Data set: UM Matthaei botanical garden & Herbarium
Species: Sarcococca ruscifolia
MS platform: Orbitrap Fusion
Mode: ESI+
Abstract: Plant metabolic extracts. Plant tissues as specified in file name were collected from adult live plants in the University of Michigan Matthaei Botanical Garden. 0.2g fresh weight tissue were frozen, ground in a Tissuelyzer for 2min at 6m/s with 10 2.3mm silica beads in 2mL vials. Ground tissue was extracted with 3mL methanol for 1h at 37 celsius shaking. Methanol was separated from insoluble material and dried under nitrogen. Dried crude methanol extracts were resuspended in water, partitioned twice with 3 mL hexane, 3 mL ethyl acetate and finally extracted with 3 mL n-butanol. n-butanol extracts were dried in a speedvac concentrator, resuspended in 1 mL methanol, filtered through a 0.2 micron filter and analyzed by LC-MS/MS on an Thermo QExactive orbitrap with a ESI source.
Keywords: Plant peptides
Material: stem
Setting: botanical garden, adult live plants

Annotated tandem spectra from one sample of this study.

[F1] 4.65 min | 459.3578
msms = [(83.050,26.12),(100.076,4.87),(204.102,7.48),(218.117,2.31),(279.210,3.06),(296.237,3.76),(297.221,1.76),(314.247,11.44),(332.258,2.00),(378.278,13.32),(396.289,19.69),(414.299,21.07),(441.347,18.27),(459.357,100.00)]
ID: C28H47N2O3+; most likely C28H46N2O3 as [M+H]+. No structure assigned. Estimated probability 0.97.
Possible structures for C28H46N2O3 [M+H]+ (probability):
CC=C(C)C(=O)NC1C(O)CC2(C)C3CCC4(C)C(=CCC4C(C)N(C)C)C3CCC2C1O: 0.11
CC(C)=CC(=O)NC1C(O)CC2(C)C(CCC3C4CC=C(C(C)N(C)C)C4(C)CCC32)C1O: 0.10
none of these: 0.79

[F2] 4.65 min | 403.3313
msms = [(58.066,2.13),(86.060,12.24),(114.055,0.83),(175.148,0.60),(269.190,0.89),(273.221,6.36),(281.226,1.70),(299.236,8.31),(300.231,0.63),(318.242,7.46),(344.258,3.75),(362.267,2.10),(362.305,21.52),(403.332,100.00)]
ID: The ion is C25H43N2O2+. Estimated probability 0.97.

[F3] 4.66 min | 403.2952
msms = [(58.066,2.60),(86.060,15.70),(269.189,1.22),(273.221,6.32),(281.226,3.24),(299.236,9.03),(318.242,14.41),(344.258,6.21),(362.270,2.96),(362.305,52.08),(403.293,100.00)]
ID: No annotation.

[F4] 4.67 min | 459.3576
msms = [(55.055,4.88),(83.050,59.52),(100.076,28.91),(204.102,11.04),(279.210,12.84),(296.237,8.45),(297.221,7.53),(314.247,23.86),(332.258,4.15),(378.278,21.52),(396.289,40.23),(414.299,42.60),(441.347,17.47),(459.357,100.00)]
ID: C28H47N2O3+; most likely C28H46N2O3 as [M+H]+. No structure assigned. Estimated probability 0.97.
Possible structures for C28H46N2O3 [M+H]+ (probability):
CC=C(C)C(=O)NC1C(O)CC2(C)C3CCC4(C)C(=CCC4C(C)N(C)C)C3CCC2C1O: 0.11
CC(C)=CC(=O)NC1C(O)CC2(C)C(CCC3C4CC=C(C(C)N(C)C)C4(C)CCC32)C1O: 0.10
none of these: 0.79

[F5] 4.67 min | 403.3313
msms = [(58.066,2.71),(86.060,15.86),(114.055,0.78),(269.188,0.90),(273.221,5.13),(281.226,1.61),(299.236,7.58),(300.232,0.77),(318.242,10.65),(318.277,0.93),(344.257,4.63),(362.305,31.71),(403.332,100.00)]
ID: The ion is C25H43N2O2+. Estimated probability 0.97.

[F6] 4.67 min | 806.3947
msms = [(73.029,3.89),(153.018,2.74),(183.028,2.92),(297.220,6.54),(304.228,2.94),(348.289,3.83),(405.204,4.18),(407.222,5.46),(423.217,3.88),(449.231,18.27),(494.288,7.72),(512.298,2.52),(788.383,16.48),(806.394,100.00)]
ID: Not annotated.

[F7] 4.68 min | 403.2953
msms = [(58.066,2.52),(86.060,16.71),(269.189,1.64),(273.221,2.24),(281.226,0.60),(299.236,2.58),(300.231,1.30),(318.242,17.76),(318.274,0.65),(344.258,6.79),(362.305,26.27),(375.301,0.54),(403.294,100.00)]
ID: No confident match or formula.

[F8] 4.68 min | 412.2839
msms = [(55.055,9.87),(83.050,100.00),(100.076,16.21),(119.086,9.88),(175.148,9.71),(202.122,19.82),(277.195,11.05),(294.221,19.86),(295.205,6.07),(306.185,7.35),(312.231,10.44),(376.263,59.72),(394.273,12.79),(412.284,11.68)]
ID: Peaks explained: 394.273 C26H36NO2+, 376.263 C26H34NO+, 294.221 C21H28N+, 202.122 C13H16NO+, 100.076 C5H10NO+, 83.050 C5H7O+. The ion is C26H38NO3+. Estimated probability 1.00.

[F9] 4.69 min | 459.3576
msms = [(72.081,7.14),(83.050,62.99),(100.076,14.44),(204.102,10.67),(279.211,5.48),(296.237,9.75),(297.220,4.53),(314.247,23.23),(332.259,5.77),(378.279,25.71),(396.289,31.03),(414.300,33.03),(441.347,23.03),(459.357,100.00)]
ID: Assigned ions: 414.300 C26H40NO3+, 396.289 C26H38NO2+, 83.050 C5H7O+. C28H47N2O3+; most likely C28H46N2O3 as [M+H]+. No structure assigned. Estimated probability 0.97.
Possible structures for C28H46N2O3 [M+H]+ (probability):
CC=C(C)C(=O)NC1C(O)CC2(C)C3CCC4(C)C(=CCC4C(C)N(C)C)C3CCC2C1O: 0.11
CC(C)=CC(=O)NC1C(O)CC2(C)C(CCC3C4CC=C(C(C)N(C)C)C4(C)CCC32)C1O: 0.10
none of these: 0.79

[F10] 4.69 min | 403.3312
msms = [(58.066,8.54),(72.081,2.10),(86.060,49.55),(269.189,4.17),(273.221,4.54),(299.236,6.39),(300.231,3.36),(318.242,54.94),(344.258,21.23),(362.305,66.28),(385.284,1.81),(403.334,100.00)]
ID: Main product ions: 362.305 C23H40NO2+, 318.242 C20H32NO2+, 86.060 C4H8NO+. The ion is C25H43N2O2+. Estimated probability 0.97.

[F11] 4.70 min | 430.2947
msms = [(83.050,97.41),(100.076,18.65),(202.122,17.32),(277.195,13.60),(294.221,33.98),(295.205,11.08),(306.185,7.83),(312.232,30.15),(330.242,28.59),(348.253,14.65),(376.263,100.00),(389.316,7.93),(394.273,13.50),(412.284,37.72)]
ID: The ion is C26H40NO4+. Estimated probability 0.99.

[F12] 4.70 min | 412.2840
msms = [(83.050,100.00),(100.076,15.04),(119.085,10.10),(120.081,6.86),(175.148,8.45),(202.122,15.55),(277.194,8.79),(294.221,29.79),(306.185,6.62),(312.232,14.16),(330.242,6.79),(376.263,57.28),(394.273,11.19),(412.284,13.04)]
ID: Peaks explained: 376.263 C26H34NO+, 83.050 C5H7O+. The ion is C26H38NO3+. Estimated probability 1.00.

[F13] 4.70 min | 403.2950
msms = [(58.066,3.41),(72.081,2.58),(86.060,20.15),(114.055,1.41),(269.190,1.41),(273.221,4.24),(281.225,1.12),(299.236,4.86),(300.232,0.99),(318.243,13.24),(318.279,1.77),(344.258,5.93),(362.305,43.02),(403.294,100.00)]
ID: No confident match or formula.

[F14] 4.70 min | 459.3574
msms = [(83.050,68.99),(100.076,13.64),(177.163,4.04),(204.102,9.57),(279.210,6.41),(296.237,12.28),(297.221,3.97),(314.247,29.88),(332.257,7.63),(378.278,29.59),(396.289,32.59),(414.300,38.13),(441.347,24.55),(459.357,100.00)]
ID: C28H47N2O3+; most likely C28H46N2O3 as [M+H]+. No structure assigned. Estimated probability 0.97.
Possible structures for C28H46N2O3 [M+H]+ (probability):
CC=C(C)C(=O)NC1C(O)CC2(C)C3CCC4(C)C(=CCC4C(C)N(C)C)C3CCC2C1O: 0.11
CC(C)=CC(=O)NC1C(O)CC2(C)C(CCC3C4CC=C(C(C)N(C)C)C4(C)CCC32)C1O: 0.10
none of these: 0.79

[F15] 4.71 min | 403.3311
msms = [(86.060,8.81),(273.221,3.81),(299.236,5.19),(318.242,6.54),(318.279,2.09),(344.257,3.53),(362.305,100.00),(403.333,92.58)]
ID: Assigned ions: 362.305 C23H40NO2+, 318.242 C20H32NO2+, 299.236 C21H31O+, 86.060 C4H8NO+. The ion is C25H43N2O2+. Estimated probability 0.97.

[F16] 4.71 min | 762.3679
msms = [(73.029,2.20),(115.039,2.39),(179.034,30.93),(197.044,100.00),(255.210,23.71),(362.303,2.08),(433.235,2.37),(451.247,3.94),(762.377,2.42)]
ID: No annotation.

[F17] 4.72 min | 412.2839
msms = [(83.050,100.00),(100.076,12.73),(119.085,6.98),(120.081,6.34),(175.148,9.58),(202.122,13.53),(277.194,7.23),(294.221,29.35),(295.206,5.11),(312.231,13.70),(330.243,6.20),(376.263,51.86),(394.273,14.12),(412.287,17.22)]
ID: Main product ions: 394.273 C26H36NO2+, 376.263 C26H34NO+, 294.221 C21H28N+, 83.050 C5H7O+. The ion is C26H38NO3+. Estimated probability 1.00.

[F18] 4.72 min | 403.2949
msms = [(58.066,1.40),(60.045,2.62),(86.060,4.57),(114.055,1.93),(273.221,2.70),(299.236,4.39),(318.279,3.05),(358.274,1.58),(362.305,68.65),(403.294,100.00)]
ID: Unknown.

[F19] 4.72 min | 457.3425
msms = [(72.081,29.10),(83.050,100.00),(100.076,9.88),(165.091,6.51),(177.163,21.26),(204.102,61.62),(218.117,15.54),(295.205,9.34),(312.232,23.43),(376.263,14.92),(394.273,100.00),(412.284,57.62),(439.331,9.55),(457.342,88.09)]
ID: C28H45N2O3+; most likely C28H44N2O3 as [M+H]+. No structure assigned. Class: Steroids and steroid derivatives. Estimated probability 0.95.
Possible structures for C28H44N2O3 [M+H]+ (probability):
CC(C)=CC(=O)NC1=CCC2(C)C(CC(O)C3C2CCC2(C)C3CCC2C(C)N(C)C)C1=O: 0.17
none of these: 0.83

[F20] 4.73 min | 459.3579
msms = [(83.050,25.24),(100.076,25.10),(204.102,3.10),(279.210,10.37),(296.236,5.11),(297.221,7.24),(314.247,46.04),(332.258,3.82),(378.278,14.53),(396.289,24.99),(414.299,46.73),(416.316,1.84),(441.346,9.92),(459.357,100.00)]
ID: C28H47N2O3+; most likely C28H46N2O3 as [M+H]+. No structure assigned. Estimated probability 0.96.
Possible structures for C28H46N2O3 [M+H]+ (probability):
CC=C(C)C(=O)NC1C(O)CC2(C)C3CCC4(C)C(=CCC4C(C)N(C)C)C3CCC2C1O: 0.11
CC(C)=CC(=O)NC1C(O)CC2(C)C(CCC3C4CC=C(C(C)N(C)C)C4(C)CCC32)C1O: 0.10
none of these: 0.79

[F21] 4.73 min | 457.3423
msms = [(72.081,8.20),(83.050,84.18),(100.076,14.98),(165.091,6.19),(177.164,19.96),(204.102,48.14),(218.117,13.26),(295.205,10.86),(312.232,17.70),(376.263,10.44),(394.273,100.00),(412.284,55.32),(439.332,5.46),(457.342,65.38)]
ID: C28H45N2O3+; most likely C28H44N2O3 as [M+H]+. No structure assigned. Class: Steroids and steroid derivatives. Estimated probability 0.95.
Possible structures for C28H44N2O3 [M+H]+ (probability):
CC(C)=CC(=O)NC1=CCC2(C)C(CC(O)C3C2CCC2(C)C3CCC2C(C)N(C)C)C1=O: 0.17
none of these: 0.83

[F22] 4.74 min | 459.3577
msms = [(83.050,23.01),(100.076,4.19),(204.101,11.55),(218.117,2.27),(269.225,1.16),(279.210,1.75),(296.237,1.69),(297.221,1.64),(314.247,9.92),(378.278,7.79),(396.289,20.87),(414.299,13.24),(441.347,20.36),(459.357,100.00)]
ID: Fragments: 396.289 C26H38NO2+, 83.050 C5H7O+. C28H47N2O3+; most likely C28H46N2O3 as [M+H]+. No structure assigned. Estimated probability 0.97.
Possible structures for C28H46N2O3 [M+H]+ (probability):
CC=C(C)C(=O)NC1C(O)CC2(C)C3CCC4(C)C(=CCC4C(C)N(C)C)C3CCC2C1O: 0.11
CC(C)=CC(=O)NC1C(O)CC2(C)C(CCC3C4CC=C(C(C)N(C)C)C4(C)CCC32)C1O: 0.10
none of these: 0.79

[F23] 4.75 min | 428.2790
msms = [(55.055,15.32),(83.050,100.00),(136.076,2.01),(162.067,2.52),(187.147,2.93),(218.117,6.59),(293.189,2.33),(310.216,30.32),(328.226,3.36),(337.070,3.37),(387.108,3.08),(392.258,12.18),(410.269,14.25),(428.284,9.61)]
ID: Fragment formulas: 410.269 C26H36NO3+, 392.258 C26H34NO2+, 310.216 C21H28NO+, 218.117 C13H16NO2+, 83.050 C5H7O+, 55.055 C4H7+. The ion is C26H38NO4+. Estimated probability 0.99.

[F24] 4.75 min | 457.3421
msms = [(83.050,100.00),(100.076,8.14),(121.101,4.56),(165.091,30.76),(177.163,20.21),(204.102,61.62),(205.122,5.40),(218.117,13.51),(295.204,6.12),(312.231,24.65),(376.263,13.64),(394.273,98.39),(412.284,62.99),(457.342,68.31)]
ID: C28H45N2O3+; most likely C28H44N2O3 as [M+H]+. No structure assigned. Estimated probability 0.95.
Possible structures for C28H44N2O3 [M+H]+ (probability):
CC(C)=CC(=O)NC1=CCC2(C)C(CC(O)C3C2CCC2(C)C3CCC2C(C)N(C)C)C1=O: 0.17
none of these: 0.83

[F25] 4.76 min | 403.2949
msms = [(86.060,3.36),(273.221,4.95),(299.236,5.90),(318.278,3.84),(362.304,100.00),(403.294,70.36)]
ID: No confident match or formula.

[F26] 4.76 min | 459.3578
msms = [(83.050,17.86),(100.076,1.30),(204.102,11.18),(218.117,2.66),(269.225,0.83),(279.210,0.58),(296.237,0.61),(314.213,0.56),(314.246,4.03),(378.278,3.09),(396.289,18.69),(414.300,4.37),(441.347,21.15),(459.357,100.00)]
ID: Main product ions: 441.347 C28H45N2O2+, 396.289 C26H38NO2+. C28H47N2O3+; most likely C28H46N2O3 as [M+H]+. No structure assigned. Estimated probability 0.96.
Possible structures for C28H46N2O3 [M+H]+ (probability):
CC=C(C)C(=O)NC1C(O)CC2(C)C3CCC4(C)C(=CCC4C(C)N(C)C)C3CCC2C1O: 0.11
CC(C)=CC(=O)NC1C(O)CC2(C)C(CCC3C4CC=C(C(C)N(C)C)C4(C)CCC32)C1O: 0.10
none of these: 0.79

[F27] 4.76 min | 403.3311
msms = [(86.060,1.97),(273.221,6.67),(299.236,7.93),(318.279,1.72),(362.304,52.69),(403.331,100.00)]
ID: The ion is C25H43N2O2+. Estimated probability 0.97.

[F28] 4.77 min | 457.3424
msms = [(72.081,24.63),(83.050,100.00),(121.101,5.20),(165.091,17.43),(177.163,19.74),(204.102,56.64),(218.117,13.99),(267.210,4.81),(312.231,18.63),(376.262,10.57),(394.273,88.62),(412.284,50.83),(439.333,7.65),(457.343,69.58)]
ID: C28H45N2O3+; most likely C28H44N2O3 as [M+H]+. No structure assigned. Estimated probability 0.95.
Possible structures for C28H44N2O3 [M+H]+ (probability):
CC(C)=CC(=O)NC1=CCC2(C)C(CC(O)C3C2CCC2(C)C3CCC2C(C)N(C)C)C1=O: 0.17
none of these: 0.83

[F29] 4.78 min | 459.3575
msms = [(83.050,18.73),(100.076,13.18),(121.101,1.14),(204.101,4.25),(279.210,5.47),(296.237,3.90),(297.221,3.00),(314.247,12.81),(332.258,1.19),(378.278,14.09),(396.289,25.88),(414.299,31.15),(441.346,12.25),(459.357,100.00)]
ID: Fragments: 414.299 C26H40NO3+, 396.289 C26H38NO2+. C28H47N2O3+; most likely C28H46N2O3 as [M+H]+. No structure assigned. Estimated probability 0.97.
Possible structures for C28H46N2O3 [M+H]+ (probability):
CC=C(C)C(=O)NC1C(O)CC2(C)C3CCC4(C)C(=CCC4C(C)N(C)C)C3CCC2C1O: 0.11
CC(C)=CC(=O)NC1C(O)CC2(C)C(CCC3C4CC=C(C(C)N(C)C)C4(C)CCC32)C1O: 0.10
none of these: 0.79

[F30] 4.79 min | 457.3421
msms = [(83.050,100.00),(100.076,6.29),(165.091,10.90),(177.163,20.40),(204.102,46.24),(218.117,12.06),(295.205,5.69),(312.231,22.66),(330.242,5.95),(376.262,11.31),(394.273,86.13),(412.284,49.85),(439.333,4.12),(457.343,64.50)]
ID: C28H45N2O3+; most likely C28H44N2O3 as [M+H]+. No structure assigned. Estimated probability 0.96.
Possible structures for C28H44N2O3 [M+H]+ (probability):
CC(C)=CC(=O)NC1=CCC2(C)C(CC(O)C3C2CCC2(C)C3CCC2C(C)N(C)C)C1=O: 0.17
none of these: 0.83

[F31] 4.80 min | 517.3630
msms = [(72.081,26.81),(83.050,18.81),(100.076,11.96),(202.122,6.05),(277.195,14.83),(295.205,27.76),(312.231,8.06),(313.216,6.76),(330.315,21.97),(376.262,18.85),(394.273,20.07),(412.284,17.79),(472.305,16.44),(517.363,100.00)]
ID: Peaks explained: 472.305 C28H42NO5+, 412.284 C26H38NO3+, 330.315 C23H40N+, 295.205 C21H27O+, 83.050 C5H7O+, 72.081 C4H10N+. C30H49N2O5+; most likely C30H48N2O5 as [M+H]+. No structure assigned. Class: Steroids and steroid derivatives. Estimated probability 0.93.

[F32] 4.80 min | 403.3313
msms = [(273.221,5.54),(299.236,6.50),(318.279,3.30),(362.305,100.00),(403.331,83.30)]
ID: The ion is C25H43N2O2+. Estimated probability 0.97.

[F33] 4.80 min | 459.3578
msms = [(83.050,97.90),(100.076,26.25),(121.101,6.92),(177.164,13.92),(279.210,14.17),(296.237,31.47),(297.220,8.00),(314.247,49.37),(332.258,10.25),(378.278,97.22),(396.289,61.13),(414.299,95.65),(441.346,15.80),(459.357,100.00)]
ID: C28H47N2O3+; most likely C28H46N2O3 as [M+H]+. No structure assigned. Estimated probability 0.95.
Possible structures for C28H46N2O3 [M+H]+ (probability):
CC=C(C)C(=O)NC1C(O)CC2(C)C3CCC4(C)C(=CCC4C(C)N(C)C)C3CCC2C1O: 0.11
CC(C)=CC(=O)NC1C(O)CC2(C)C(CCC3C4CC=C(C(C)N(C)C)C4(C)CCC32)C1O: 0.10
none of these: 0.79
